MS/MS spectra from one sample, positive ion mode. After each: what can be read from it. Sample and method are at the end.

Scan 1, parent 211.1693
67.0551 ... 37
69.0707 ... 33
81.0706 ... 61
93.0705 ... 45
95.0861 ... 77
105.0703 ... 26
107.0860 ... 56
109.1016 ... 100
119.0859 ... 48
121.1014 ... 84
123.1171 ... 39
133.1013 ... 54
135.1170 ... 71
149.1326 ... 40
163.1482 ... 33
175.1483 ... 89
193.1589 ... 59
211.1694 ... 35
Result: Likely formula C13H22O2 ([M+H]+, ion C13H23O2+). Confidence 0.81. Collision energy 27.5.
Peak formulas, by exact mass: m/z 211.1694 C13H23O2+ (precursor) | m/z 193.1589 C13H21O+ (H2O lost) | m/z 175.1483 C13H19+ (2 H2O lost) | m/z 163.1482 C12H19+ (CH4O2 lost) | m/z 149.1326 C11H17+ (C2H6O2 lost) | m/z 135.1170 C10H15+ (C3H8O2 lost) | m/z 133.1013 C10H13+ (C3H10O2 lost) | m/z 123.1171 C9H15+ (C4H8O2 lost) | m/z 121.1014 C9H13+ (C4H10O2 lost) | m/z 109.1016 C8H13+ (C5H10O2 lost) | m/z 107.0860 C8H11+ (C5H12O2 lost) | m/z 105.0703 C8H9+ (C5H14O2 lost) | m/z 95.0861 C7H11+ (C6H12O2 lost) | m/z 93.0705 C7H9+ (C6H14O2 lost) | m/z 81.0706 C6H9+ (C7H14O2 lost) | m/z 69.0707 C5H9+ (C8H14O2 lost) | m/z 67.0551 C5H7+ (C8H16O2 lost)

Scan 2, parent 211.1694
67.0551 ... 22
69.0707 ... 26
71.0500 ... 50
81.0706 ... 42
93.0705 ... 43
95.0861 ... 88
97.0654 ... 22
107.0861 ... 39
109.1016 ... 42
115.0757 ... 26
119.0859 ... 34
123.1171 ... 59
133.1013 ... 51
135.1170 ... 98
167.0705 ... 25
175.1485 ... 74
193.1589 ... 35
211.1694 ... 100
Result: Likely formula C13H22O2 ([M+H]+, ion C13H23O2+). Confidence 0.97. Collision energy 27.5.
Peak formulas, by exact mass: m/z 211.1694 C13H23O2+ (precursor) | m/z 193.1589 C13H21O+ (H2O lost) | m/z 175.1485 C13H19+ (2 H2O lost) | m/z 135.1170 C10H15+ (C3H8O2 lost) | m/z 133.1013 C10H13+ (C3H10O2 lost) | m/z 123.1171 C9H15+ (C4H8O2 lost) | m/z 115.0757 C6H11O2+ (C7H12 lost) | m/z 109.1016 C8H13+ (C5H10O2 lost) | m/z 107.0861 C8H11+ (C5H12O2 lost) | m/z 97.0654 C6H9O+ (C7H14O lost) | m/z 95.0861 C7H11+ (C6H12O2 lost) | m/z 93.0705 C7H9+ (C6H14O2 lost) | m/z 81.0706 C6H9+ (C7H14O2 lost) | m/z 71.0500 C4H7O+ (C9H16O lost) | m/z 69.0707 C5H9+ (C8H14O2 lost) | m/z 67.0551 C5H7+ (C8H16O2 lost)

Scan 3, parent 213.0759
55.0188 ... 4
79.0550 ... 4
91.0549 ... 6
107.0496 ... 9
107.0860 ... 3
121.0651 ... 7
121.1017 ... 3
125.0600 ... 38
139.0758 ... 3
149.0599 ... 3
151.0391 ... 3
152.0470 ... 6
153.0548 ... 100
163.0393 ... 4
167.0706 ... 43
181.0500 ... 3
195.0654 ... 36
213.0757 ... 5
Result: Likely formula C10H12O5 ([M+H]+, ion C10H13O5+). Confidence 0.83. Collision energy 27.5.
Peak formulas, by exact mass: m/z 213.0757 C10H13O5+ (precursor) | m/z 195.0654 C10H11O4+ (H2O lost) | m/z 167.0706 C9H11O3+ (CH2O2 lost) | m/z 153.0548 C8H9O3+ (C2H4O2 lost) | m/z 125.0600 C7H9O2+ (C3H4O3 lost) | m/z 121.0651 C8H9O+ (C2H4O4 lost) | m/z 107.0496 C7H7O+ (C3H6O4 lost) | m/z 91.0549 C7H7+ (C3H6O5 lost) | m/z 55.0188 C3H3O+ (C7H10O4 lost)

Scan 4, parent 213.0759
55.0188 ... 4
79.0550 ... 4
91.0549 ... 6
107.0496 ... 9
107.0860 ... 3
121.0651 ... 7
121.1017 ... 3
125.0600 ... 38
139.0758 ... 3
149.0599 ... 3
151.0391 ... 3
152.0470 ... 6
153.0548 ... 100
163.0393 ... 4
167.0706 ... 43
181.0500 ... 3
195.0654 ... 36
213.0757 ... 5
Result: Likely formula C10H12O5 ([M+H]+, ion C10H13O5+). Confidence 0.83. Collision energy 27.5.
Peak formulas, by exact mass: m/z 213.0757 C10H13O5+ (precursor) | m/z 195.0654 C10H11O4+ (H2O lost) | m/z 167.0706 C9H11O3+ (CH2O2 lost) | m/z 153.0548 C8H9O3+ (C2H4O2 lost) | m/z 125.0600 C7H9O2+ (C3H4O3 lost) | m/z 121.0651 C8H9O+ (C2H4O4 lost) | m/z 107.0496 C7H7O+ (C3H6O4 lost) | m/z 91.0549 C7H7+ (C3H6O5 lost) | m/z 55.0188 C3H3O+ (C7H10O4 lost)

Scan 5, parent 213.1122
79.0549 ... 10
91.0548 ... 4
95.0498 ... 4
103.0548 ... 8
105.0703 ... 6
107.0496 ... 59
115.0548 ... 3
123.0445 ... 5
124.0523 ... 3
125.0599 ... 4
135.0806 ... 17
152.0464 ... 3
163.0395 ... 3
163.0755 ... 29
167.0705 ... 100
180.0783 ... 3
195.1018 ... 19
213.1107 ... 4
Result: Composition C11H17O4+; not identified further. Class: Phenols. Confidence 1.00. Collision energy 27.5.
Peak formulas, by exact mass: m/z 213.1107 C11H17O4+ (precursor) | m/z 195.1018 C11H15O3+ (H2O lost) | m/z 167.0705 C9H11O3+ (C2H6O lost) | m/z 163.0755 C10H11O2+ (CH6O2 lost) | m/z 135.0806 C9H11O+ (C2H6O3 lost) | m/z 125.0599 C7H9O2+ (C4H8O2 lost) | m/z 123.0445 C7H7O2+ (C4H10O2 lost) | m/z 107.0496 C7H7O+ (C4H10O3 lost) | m/z 105.0703 C8H9+ (C3H8O4 lost) | m/z 103.0548 C8H7+ (C3H10O4 lost) | m/z 95.0498 C6H7O+ (C5H10O3 lost) | m/z 91.0548 C7H7+ (C4H10O4 lost) | m/z 79.0549 C6H7+ (C5H10O4 lost)

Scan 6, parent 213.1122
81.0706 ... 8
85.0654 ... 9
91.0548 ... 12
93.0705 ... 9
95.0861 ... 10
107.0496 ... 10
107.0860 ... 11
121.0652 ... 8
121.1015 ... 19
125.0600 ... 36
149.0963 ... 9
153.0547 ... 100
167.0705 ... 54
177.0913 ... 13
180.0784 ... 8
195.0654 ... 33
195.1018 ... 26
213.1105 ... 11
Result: Composition C11H17O4+; not identified further. Confidence 1.00. Collision energy 27.5.
Peak formulas, by exact mass: m/z 213.1105 C11H17O4+ (precursor) | m/z 195.1018 C11H15O3+ (H2O lost) | m/z 177.0913 C11H13O2+ (2 H2O lost) | m/z 167.0705 C9H11O3+ (C2H6O lost) | m/z 153.0547 C8H9O3+ (C3H8O lost) | m/z 149.0963 C10H13O+ (CH2O2 + H2O lost) | m/z 125.0600 C7H9O2+ (C4H8O2 lost) | m/z 121.1015 C9H13+ (C2H4O4 lost) | m/z 121.0652 C8H9O+ (C3H8O3 lost) | m/z 107.0860 C8H11+ (C3H6O4 lost) | m/z 107.0496 C7H7O+ (C4H10O3 lost) | m/z 95.0861 C7H11+ (C4H6O4 lost) | m/z 93.0705 C7H9+ (C4H8O4 lost) | m/z 91.0548 C7H7+ (C4H10O4 lost) | m/z 85.0654 C5H9O+ (C6H8O3 lost) | m/z 81.0706 C6H9+ (C5H8O4 lost)

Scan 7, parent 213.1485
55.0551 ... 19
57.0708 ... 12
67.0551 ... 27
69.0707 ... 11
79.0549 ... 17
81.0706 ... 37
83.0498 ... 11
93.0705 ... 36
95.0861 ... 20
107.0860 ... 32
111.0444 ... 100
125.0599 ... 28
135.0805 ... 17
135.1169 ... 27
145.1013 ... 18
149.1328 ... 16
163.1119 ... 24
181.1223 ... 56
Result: Likely formula C12H20O3 ([M+H]+, ion C12H21O3+). Confidence 0.95. Collision energy 27.5.
Peak formulas, by exact mass: m/z 181.1223 C11H17O2+ (CH4O lost) | m/z 163.1119 C11H15O+ (CH6O2 lost) | m/z 149.1328 C11H17+ (CH2O2 + H2O lost) | m/z 145.1013 C11H13+ (CH8O3 lost) | m/z 135.1169 C10H15+ (C2H6O3 lost) | m/z 135.0805 C9H11O+ (C3H10O2 lost) | m/z 125.0599 C7H9O2+ (C5H12O lost) | m/z 111.0444 C6H7O2+ (C6H14O lost) | m/z 107.0860 C8H11+ (C4H10O3 lost) | m/z 95.0861 C7H11+ (C5H10O3 lost) | m/z 93.0705 C7H9+ (C5H12O3 lost) | m/z 83.0498 C5H7O+ (C7H14O2 lost) | m/z 81.0706 C6H9+ (C6H12O3 lost) | m/z 79.0549 C6H7+ (C6H14O3 lost) | m/z 69.0707 C5H9+ (C7H12O3 lost) | m/z 67.0551 C5H7+ (C7H14O3 lost) | m/z 57.0708 C4H9+ (C8H12O3 lost) | m/z 55.0551 C4H7+ (C8H14O3 lost)

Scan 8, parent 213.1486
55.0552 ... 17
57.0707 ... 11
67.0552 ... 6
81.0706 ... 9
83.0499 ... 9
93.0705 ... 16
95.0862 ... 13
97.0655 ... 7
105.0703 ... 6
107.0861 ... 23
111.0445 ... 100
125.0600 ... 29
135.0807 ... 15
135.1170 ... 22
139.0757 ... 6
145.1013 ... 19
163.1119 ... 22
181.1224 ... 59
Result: Composition C12H21O3+; not identified further. Confidence 1.00. Collision energy 27.5.
Peak formulas, by exact mass: m/z 181.1224 C11H17O2+ (CH4O lost) | m/z 163.1119 C11H15O+ (CH6O2 lost) | m/z 145.1013 C11H13+ (CH8O3 lost) | m/z 139.0757 C8H11O2+ (C4H10O lost) | m/z 135.1170 C10H15+ (C2H6O3 lost) | m/z 135.0807 C9H11O+ (C3H10O2 lost) | m/z 125.0600 C7H9O2+ (C5H12O lost) | m/z 111.0445 C6H7O2+ (C6H14O lost) | m/z 107.0861 C8H11+ (C4H10O3 lost) | m/z 105.0703 C8H9+ (C4H12O3 lost) | m/z 97.0655 C6H9O+ (C6H12O2 lost) | m/z 95.0862 C7H11+ (C5H10O3 lost) | m/z 93.0705 C7H9+ (C5H12O3 lost) | m/z 83.0499 C5H7O+ (C7H14O2 lost) | m/z 81.0706 C6H9+ (C6H12O3 lost) | m/z 67.0552 C5H7+ (C7H14O3 lost) | m/z 57.0707 C4H9+ (C8H12O3 lost) | m/z 55.0552 C4H7+ (C8H14O3 lost)

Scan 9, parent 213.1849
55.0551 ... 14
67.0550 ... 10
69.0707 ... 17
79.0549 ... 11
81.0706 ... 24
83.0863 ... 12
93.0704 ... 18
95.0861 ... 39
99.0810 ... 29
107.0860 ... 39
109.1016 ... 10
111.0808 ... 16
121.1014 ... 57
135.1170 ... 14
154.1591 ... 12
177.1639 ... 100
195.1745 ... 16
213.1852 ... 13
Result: Composition C13H25O2+; not identified further. Confidence 1.00. Collision energy 27.5.
Peak formulas, by exact mass: m/z 213.1852 C13H25O2+ (precursor) | m/z 195.1745 C13H23O+ (H2O lost) | m/z 177.1639 C13H21+ (2 H2O lost) | m/z 135.1170 C10H15+ (C3H10O2 lost) | m/z 111.0808 C7H11O+ (C6H14O lost) | m/z 109.1016 C8H13+ (C5H12O2 lost) | m/z 107.0860 C8H11+ (C5H14O2 lost) | m/z 99.0810 C6H11O+ (C7H14O lost) | m/z 95.0861 C7H11+ (C6H14O2 lost) | m/z 93.0704 C7H9+ (C6H16O2 lost) | m/z 83.0863 C6H11+ (C7H14O2 lost) | m/z 81.0706 C6H9+ (C7H16O2 lost) | m/z 79.0549 C6H7+ (C7H18O2 lost) | m/z 69.0707 C5H9+ (C8H16O2 lost) | m/z 67.0550 C5H7+ (C8H18O2 lost) | m/z 55.0551 C4H7+ (C9H18O2 lost)

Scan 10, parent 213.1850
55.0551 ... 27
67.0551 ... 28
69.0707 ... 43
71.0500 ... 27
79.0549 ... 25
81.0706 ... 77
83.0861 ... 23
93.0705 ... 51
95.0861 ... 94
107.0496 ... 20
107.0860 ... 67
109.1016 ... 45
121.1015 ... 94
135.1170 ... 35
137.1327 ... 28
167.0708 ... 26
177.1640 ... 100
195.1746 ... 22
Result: Composition C13H25O2+; not identified further. Confidence 1.00. Collision energy 27.5.
Peak formulas, by exact mass: m/z 195.1746 C13H23O+ (H2O lost) | m/z 177.1640 C13H21+ (2 H2O lost) | m/z 137.1327 C10H17+ (C3H8O2 lost) | m/z 135.1170 C10H15+ (C3H10O2 lost) | m/z 109.1016 C8H13+ (C5H12O2 lost) | m/z 107.0860 C8H11+ (C5H14O2 lost) | m/z 95.0861 C7H11+ (C6H14O2 lost) | m/z 93.0705 C7H9+ (C6H16O2 lost) | m/z 83.0861 C6H11+ (C7H14O2 lost) | m/z 81.0706 C6H9+ (C7H16O2 lost) | m/z 79.0549 C6H7+ (C7H18O2 lost) | m/z 71.0500 C4H7O+ (C9H18O lost) | m/z 69.0707 C5H9+ (C8H16O2 lost) | m/z 67.0551 C5H7+ (C8H18O2 lost) | m/z 55.0551 C4H7+ (C9H18O2 lost)

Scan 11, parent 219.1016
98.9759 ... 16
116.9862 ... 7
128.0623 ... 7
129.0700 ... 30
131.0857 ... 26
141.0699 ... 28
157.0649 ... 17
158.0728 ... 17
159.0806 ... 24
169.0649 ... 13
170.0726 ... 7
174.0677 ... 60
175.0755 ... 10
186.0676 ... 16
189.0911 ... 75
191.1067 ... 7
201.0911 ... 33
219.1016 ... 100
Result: Composition C13H15O3+; not identified further. Confidence 1.00. Collision energy 27.5.
Peak formulas, by exact mass: m/z 219.1016 C13H15O3+ (precursor) | m/z 201.0911 C13H13O2+ (H2O lost) | m/z 191.1067 C12H15O2+ (CO lost) | m/z 189.0911 C12H13O2+ (CH2O lost) | m/z 186.0676 C12H10O2+• | m/z 175.0755 C11H11O2+ (C2H4O lost) | m/z 174.0677 C11H10O2+• | m/z 169.0649 C12H9O+ (CH6O2 lost) | m/z 159.0806 C11H11O+ (C2H4O2 lost) | m/z 158.0728 C11H10O+• | m/z 157.0649 C11H9O+ (C2H6O2 lost) | m/z 141.0699 C11H9+ (C2H6O3 lost) | m/z 131.0857 C10H11+ (C3H4O3 lost) | m/z 129.0700 C10H9+ (C3H6O3 lost)

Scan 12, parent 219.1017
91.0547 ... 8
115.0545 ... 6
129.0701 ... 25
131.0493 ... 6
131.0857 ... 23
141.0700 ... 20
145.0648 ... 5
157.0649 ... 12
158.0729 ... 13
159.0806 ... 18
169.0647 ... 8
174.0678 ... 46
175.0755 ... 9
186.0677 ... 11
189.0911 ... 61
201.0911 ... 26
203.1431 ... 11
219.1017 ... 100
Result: Composition C13H15O3+; not identified further. Confidence 1.00. Collision energy 27.5.
Peak formulas, by exact mass: m/z 219.1017 C13H15O3+ (precursor) | m/z 201.0911 C13H13O2+ (H2O lost) | m/z 189.0911 C12H13O2+ (CH2O lost) | m/z 186.0677 C12H10O2+• | m/z 175.0755 C11H11O2+ (C2H4O lost) | m/z 174.0678 C11H10O2+• | m/z 169.0647 C12H9O+ (CH6O2 lost) | m/z 159.0806 C11H11O+ (C2H4O2 lost) | m/z 158.0729 C11H10O+• | m/z 157.0649 C11H9O+ (C2H6O2 lost) | m/z 145.0648 C10H9O+ (C3H6O2 lost) | m/z 141.0700 C11H9+ (C2H6O3 lost) | m/z 131.0857 C10H11+ (C3H4O3 lost) | m/z 131.0493 C9H7O+ (C4H8O2 lost) | m/z 129.0701 C10H9+ (C3H6O3 lost) | m/z 115.0545 C9H7+ (C4H8O3 lost) | m/z 91.0547 C7H7+ (C6H8O3 lost)

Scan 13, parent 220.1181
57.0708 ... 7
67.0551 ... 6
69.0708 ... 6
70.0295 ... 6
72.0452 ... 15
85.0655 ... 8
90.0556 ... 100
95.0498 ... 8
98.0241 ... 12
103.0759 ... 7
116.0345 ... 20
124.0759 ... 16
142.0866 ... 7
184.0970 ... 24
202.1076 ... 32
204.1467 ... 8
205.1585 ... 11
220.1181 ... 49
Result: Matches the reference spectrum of pantothenic acid. Formula C9H17NO5, ion [M+H]+, structure CC(C)(CO)C(O)C(=O)NCCC(=O)O. (Organooxygen compounds). Collision energy 27.5.
Peak formulas, by exact mass: m/z 220.1181 C9H18NO5+ (precursor) | m/z 202.1076 C9H16NO4+ (H2O lost) | m/z 184.0970 C9H14NO3+ (2 H2O lost) | m/z 142.0866 C7H12NO2+ (C2H6O3 lost) | m/z 124.0759 C7H10NO+ (C2H8O4 lost) | m/z 116.0345 C4H6NO3+ (*C(=O)NCCC(=O)O) | m/z 103.0759 C5H11O2+ (*C(O)C(C)(C)CO) | m/z 98.0241 C4H4NO2+ (C5H14O3 lost) | m/z 95.0498 C6H7O+ (C3H11NO4 lost) | m/z 90.0556 C3H8NO2+ (C6H10O3 lost) | m/z 85.0655 C5H9O+ (C4H9NO4 lost) | m/z 72.0452 C3H6NO+ (C6H12O4 lost) | m/z 70.0295 C3H4NO+ (C6H14O4 lost) | m/z 69.0708 C5H9+ (C4H9NO5 lost) | m/z 67.0551 C5H7+ (C4H11NO5 lost) | m/z 57.0708 C4H9+ (C5H9NO5 lost)

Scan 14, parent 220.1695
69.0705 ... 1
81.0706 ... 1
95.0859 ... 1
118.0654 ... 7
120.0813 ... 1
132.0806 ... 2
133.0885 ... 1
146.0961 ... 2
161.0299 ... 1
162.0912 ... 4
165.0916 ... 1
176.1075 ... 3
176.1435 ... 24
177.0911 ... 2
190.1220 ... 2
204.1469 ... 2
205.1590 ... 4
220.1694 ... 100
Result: Likely formula C14H21NO ([M+H]+, ion C14H22NO+). Confidence 0.84. Collision energy 27.5.
Peak formulas, by exact mass: m/z 220.1694 C14H22NO+ (precursor) | m/z 176.1435 C12H18N+ (C2H4O lost) | m/z 176.1075 C11H14NO+ (C3H8 lost) | m/z 162.0912 C10H12NO+ (C4H10 lost) | m/z 146.0961 C10H12N+ (C4H10O lost) | m/z 132.0806 C9H10N+ (C5H12O lost) | m/z 120.0813 C8H10N+ (C6H12O lost) | m/z 118.0654 C8H8N+ (C6H14O lost) | m/z 95.0859 C7H11+ (C7H11NO lost) | m/z 81.0706 C6H9+ (C8H13NO lost) | m/z 69.0705 C5H9+ (C9H13NO lost)

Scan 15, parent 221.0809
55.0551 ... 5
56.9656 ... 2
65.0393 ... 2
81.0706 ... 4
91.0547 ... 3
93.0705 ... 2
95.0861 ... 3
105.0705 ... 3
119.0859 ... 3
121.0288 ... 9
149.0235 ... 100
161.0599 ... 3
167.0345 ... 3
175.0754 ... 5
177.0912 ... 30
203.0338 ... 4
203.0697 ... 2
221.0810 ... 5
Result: Composition C12H13O4+; not identified further. Confidence 1.00. Collision energy 27.5.
Peak formulas, by exact mass: m/z 221.0810 C12H13O4+ (precursor) | m/z 177.0912 C11H13O2+ (CO2 lost) | m/z 175.0754 C11H11O2+ (CH2O2 lost) | m/z 149.0235 C8H5O3+ (C4H8O lost) | m/z 121.0288 C7H5O2+ (C5H8O2 lost) | m/z 55.0551 C4H7+ (C8H6O4 lost)

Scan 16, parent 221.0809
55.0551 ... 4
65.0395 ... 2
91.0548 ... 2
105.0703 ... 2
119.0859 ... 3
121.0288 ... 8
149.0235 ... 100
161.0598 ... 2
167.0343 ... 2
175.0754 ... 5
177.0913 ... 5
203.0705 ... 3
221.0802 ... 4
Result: Composition C12H13O4+; not identified further. Confidence 1.00. Collision energy 27.5.
Peak formulas, by exact mass: m/z 221.0802 C12H13O4+ (precursor) | m/z 177.0913 C11H13O2+ (CO2 lost) | m/z 175.0754 C11H11O2+ (CH2O2 lost) | m/z 149.0235 C8H5O3+ (C4H8O lost) | m/z 121.0288 C7H5O2+ (C5H8O2 lost) | m/z 55.0551 C4H7+ (C8H6O4 lost)

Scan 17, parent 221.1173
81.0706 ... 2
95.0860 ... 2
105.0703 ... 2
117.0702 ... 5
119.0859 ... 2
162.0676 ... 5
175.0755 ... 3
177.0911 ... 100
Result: Composition C13H17O3+; not identified further. Confidence 1.00. Collision energy 27.5.
Peak formulas, by exact mass: m/z 177.0911 C11H13O2+ (C2H4O lost) | m/z 117.0702 C9H9+ (C4H8O3 lost)
Structure candidates, most likely first: 17% COc1cc(CCC=O)cc2c1OC(C)C2 as [M+H]+ | 6% 2-methoxy-6-(oxiran-2-ylmethyl)-4-prop-2-enylphenol, C=CCc1cc(CC2CO2)c(O)c(OC)c1 as [M+H]+ | 5% 3-(2-hydroxy-3-methoxy-5-prop-2-enylphenyl)propane-1,2-diol, C=CCc1cc(CC(O)CO)c(O)c(OC)c1 as [M+H-H2O]+ | 72% something else

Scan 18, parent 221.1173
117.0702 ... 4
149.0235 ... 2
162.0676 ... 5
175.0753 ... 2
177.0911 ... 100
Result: Composition C13H17O3+; not identified further. Confidence 1.00. Collision energy 27.5.
Peak formulas, by exact mass: m/z 177.0911 C11H13O2+ (C2H4O lost) | m/z 117.0702 C9H9+ (C4H8O3 lost)

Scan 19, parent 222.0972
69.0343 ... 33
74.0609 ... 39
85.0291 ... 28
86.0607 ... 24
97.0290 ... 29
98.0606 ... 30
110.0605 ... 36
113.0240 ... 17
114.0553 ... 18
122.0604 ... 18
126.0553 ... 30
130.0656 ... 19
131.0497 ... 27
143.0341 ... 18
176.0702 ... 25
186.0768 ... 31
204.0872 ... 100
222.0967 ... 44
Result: Likely formula C8H15NO6 ([M+H]+, ion C8H16NO6+). Confidence 0.91. Collision energy 27.5.
Peak formulas, by exact mass: m/z 222.0967 C8H16NO6+ (precursor) | m/z 204.0872 C8H14NO5+ (H2O lost) | m/z 186.0768 C8H12NO4+ (2 H2O lost) | m/z 143.0341 C6H7O4+ (C2H9NO2 lost) | m/z 126.0553 C6H8NO2+ (C2H8O4 lost) | m/z 122.0604 C7H8NO+ (CH8O5 lost) | m/z 114.0553 C5H8NO2+ (C3H8O4 lost) | m/z 113.0240 C5H5O3+ (C3H11NO3 lost) | m/z 110.0605 C6H8NO+ (C2H8O5 lost) | m/z 98.0606 C5H8NO+ (C3H8O5 lost) | m/z 97.0290 C5H5O2+ (C3H11NO4 lost) | m/z 86.0607 C4H8NO+ (C4H8O5 lost) | m/z 85.0291 C4H5O2+ (C4H11NO4 lost) | m/z 74.0609 C3H8NO+ (C5H8O5 lost) | m/z 69.0343 C4H5O+ (C4H11NO5 lost)
Structure candidates for C8H15NO6 [M+H]+, most likely first: 5% CC(N)C(=O)C(=O)C(O)C(O)C(O)CO | 5% CC(N)C(=O)C1(O)COC(O)C(O)C1O | 90% something else

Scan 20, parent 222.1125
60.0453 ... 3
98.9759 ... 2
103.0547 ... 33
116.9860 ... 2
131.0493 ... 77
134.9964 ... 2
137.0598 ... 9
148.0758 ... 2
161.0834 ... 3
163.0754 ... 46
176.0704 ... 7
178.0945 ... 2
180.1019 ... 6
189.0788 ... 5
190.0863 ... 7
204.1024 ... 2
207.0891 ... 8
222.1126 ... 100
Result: Likely formula C12H15NO3 ([M+H]+, ion C12H16NO3+). Confidence 0.86. Collision energy 27.5.
Peak formulas, by exact mass: m/z 222.1126 C12H16NO3+ (precursor) | m/z 207.0891 C11H13NO3+• | m/z 190.0863 C11H12NO2+ (CH4O lost) | m/z 180.1019 C10H14NO2+ (C2H2O lost) | m/z 176.0704 C10H10NO2+ (C2H6O lost) | m/z 163.0754 C10H11O2+ (C2H5NO lost) | m/z 137.0598 C8H9O2+ (C4H7NO lost) | m/z 131.0493 C9H7O+ (C3H9NO2 lost) | m/z 103.0547 C8H7+ (C4H9NO3 lost)
Structure candidates for C12H15NO3 [M+H]+, most likely first: 48% N-[3-(4-hydroxy-3-methoxyphenyl)prop-2-enyl]acetamide, COc1cc(C=CCNC(C)=O)ccc1O | 4% N-[3-(3-hydroxy-4-methoxyphenyl)prop-2-enyl]acetamide, COc1ccc(C=CCNC(C)=O)cc1O | 48% something else

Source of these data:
Species named by the depositors: Macadamia ternifolia
Mass spectrometer: Q Exactive
Data set: Reference metabolome of Macadamia ternifolia, several tissues, redundant spectra removed
